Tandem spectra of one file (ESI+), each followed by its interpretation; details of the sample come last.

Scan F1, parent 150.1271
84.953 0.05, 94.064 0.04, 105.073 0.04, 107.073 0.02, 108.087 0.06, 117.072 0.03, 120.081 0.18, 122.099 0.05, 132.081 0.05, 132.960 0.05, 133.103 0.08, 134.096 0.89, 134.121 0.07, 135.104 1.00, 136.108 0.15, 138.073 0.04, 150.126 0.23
Composition C10H16N+; not identified further. Likely class: Pyridines and derivatives. Confidence 1.00. Observed at 4.3 min.
Fragment ions: 150.126 = precursor; 134.096 = C9H12N+ loss of CH4; 120.081 = C8H10N+ loss of C2H6; 94.064 = C6H8N+ loss of C4H8

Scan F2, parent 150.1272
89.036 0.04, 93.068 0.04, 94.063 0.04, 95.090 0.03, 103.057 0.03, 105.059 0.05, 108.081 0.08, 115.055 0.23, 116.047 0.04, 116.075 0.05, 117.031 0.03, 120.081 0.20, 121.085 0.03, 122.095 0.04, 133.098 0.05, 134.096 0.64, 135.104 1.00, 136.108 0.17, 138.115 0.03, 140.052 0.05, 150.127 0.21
Composition C10H16N+; not identified further. Likely class: Pyridines and derivatives. Confidence 1.00. Observed at 4.9 min.
Fragment ions: 150.127 = precursor; 134.096 = C9H12N+ loss of CH4; 120.081 = C8H10N+ loss of C2H6; 108.081 = C7H10N+ loss of C3H6

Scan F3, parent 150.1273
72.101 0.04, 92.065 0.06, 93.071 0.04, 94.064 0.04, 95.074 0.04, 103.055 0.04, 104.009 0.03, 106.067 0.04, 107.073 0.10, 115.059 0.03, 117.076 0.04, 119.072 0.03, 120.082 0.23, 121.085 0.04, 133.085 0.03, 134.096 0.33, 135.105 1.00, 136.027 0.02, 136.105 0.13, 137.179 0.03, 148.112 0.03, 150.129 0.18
Composition C10H16N+; not identified further. Likely class: Pyridines and derivatives. Confidence 1.00. Observed at 5.4 min.
Fragment ions: 134.096 = C9H12N+ loss of CH4; 120.082 = C8H10N+ loss of C2H6; 93.071 = C7H9+ loss of C3H7N

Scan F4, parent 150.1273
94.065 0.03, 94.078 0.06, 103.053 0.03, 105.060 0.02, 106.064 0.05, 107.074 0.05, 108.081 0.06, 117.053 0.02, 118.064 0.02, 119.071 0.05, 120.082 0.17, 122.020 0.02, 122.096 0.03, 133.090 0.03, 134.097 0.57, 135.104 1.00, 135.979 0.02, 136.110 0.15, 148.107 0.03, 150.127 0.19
Composition C10H16N+; not identified further. Confidence 1.00. Observed at 6.0 min.
Fragment ions: 150.127 = precursor; 134.097 = C9H12N+ loss of CH4; 120.082 = C8H10N+ loss of C2H6; 108.081 = C7H10N+ loss of C3H6; 106.064 = C7H8N+ loss of C3H8

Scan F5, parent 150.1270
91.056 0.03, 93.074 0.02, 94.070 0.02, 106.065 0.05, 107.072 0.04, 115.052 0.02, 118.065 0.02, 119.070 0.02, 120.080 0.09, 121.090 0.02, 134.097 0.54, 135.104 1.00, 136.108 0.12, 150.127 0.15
Composition C10H16N+; not identified further. Likely class: Pyridines and derivatives. Confidence 1.00. Observed at 6.6 min.
Fragment ions: 150.127 = precursor; 134.097 = C9H12N+ loss of CH4; 120.080 = C8H10N+ loss of C2H6; 106.065 = C7H8N+ loss of C3H8

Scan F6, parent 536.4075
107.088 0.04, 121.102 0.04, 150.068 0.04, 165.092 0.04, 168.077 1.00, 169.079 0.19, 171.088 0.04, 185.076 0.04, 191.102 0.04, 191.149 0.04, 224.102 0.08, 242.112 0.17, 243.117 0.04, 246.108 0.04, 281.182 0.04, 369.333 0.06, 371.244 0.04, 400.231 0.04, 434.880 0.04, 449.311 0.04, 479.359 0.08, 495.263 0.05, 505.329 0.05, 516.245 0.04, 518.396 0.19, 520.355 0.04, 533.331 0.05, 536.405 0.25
Composition C28H59NO6P+; not identified further. Confidence 0.91. Observed at 7.0 min.
Possible structures for C28H58NO6P [M+H]+ (probability): CCCCCCCCCCCCCCCCCCOCC(COP(=O)([O-])CC[N+](C)(C)C)OC(C)=O, p=0.14; none of these, p=0.86
Fragment ions: 536.405 = precursor; 518.396 = C28H57NO5P+ loss of H2O; 369.333 = C23H45O3+ loss of C5H14NO3P; 242.112 = C8H21NO5P+; 224.102 = C8H19NO4P+; 168.077 = C5H15NO3P+; 165.092 = C10H13O2+

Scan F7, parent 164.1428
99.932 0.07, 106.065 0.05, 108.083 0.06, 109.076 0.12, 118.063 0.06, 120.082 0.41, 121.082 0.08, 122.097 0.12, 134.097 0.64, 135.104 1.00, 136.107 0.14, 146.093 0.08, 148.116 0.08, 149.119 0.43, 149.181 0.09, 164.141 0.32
Ion C11H18N+, likely [M+H]+ of C11H17N; structure open. Likely class: Pyridines and derivatives. Confidence 0.97. Observed at 10.3 min.
Fragment ions: 134.097 = C9H12N+ loss of C2H6; 122.097 = C8H12N+ loss of C3H6; 120.082 = C8H10N+ loss of C3H8; 106.065 = C7H8N+ loss of C4H10

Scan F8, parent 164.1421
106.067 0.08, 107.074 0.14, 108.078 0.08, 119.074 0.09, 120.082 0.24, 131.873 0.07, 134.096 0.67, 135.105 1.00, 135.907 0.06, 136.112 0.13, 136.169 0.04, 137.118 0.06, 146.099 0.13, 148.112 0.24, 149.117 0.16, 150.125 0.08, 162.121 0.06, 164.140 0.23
Ion C11H18N+, likely [M+H]+ of C11H17N; structure open. Likely class: Pyridines and derivatives. Confidence 0.98. Observed at 10.9 min.
Fragment ions: 150.125 = C10H16N+ loss of CH2; 148.112 = C10H14N+ loss of CH4; 136.112 = C9H14N+ loss of C2H4; 134.096 = C9H12N+ loss of C2H6; 120.082 = C8H10N+ loss of C3H8

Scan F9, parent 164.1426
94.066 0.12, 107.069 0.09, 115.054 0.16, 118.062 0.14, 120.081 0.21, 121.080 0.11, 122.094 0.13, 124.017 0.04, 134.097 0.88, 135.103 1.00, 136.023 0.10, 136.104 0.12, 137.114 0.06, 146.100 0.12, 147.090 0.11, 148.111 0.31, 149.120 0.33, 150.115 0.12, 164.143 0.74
Ion C11H18N+, likely [M+H]+ of C11H17N; structure open. Confidence 0.94. Observed at 11.5 min.
Fragment ions: 164.143 = precursor; 148.111 = C10H14N+ loss of CH4; 134.097 = C9H12N+ loss of C2H6; 122.094 = C8H12N+ loss of C3H6; 120.081 = C8H10N+ loss of C3H8; 94.066 = C6H8N+ loss of C5H10

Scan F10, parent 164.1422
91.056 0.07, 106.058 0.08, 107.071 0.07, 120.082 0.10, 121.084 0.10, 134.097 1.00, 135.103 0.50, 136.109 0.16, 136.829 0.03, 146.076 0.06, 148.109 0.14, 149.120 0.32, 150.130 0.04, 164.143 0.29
Ion C11H18N+, likely [M+H]+ of C11H17N; structure open. Confidence 0.98. Observed at 12.0 min.
Fragment ions: 164.143 = precursor; 134.097 = C9H12N+ loss of C2H6; 120.082 = C8H10N+ loss of C3H8

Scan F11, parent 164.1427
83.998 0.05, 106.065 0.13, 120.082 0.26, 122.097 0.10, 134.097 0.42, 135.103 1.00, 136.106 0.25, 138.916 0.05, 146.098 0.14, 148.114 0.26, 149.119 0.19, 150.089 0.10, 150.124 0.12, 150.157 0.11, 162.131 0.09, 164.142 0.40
Ion C11H18N+, likely [M+H]+ of C11H17N; structure open. Confidence 0.97. Observed at 12.6 min.
Fragment ions: 164.142 = precursor; 134.097 = C9H12N+ loss of C2H6; 122.097 = C8H12N+ loss of C3H6; 120.082 = C8H10N+ loss of C3H8; 106.065 = C7H8N+ loss of C4H10

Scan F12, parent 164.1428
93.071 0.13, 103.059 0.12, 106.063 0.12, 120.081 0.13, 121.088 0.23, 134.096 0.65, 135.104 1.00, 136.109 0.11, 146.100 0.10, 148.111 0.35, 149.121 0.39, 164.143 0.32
Ion C11H18N+, likely [M+H]+ of C11H17N; structure open. Confidence 0.97. Observed at 13.1 min.
Fragment ions: 164.143 = precursor; 148.111 = C10H14N+ loss of CH4; 134.096 = C9H12N+ loss of C2H6; 120.081 = C8H10N+ loss of C3H8; 93.071 = C7H9+ loss of C4H9N

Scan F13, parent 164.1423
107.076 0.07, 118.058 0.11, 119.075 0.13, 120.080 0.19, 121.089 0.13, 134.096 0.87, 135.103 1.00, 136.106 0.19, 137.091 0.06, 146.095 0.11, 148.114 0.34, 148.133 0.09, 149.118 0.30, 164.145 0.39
Ion C11H18N+, likely [M+H]+ of C11H17N; structure open. Confidence 0.97. Observed at 13.1 min.
Fragment ions: 134.096 = C9H12N+ loss of C2H6; 120.080 = C8H10N+ loss of C3H8

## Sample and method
Organism listed for the study: Scleractinia
Instrument: maXis
Study design: Scrapings from autonomous reef monitoring structures (ARMS) deployed around Papua New Guinea along a known pH gradient were profiled by LC-MS. The study aims to relate the metabolomes of the reef communities to the pH gradient.
Preparation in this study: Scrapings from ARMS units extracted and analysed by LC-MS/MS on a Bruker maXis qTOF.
This injection: setting: coral reef with pH gradient, Papua New Guinea; material: ARMS unit scrapings; method: maXis qTOF LC-MS
Study: Papua New Guinea pH gradient ARMS
Tags: marine, coral, ARMS
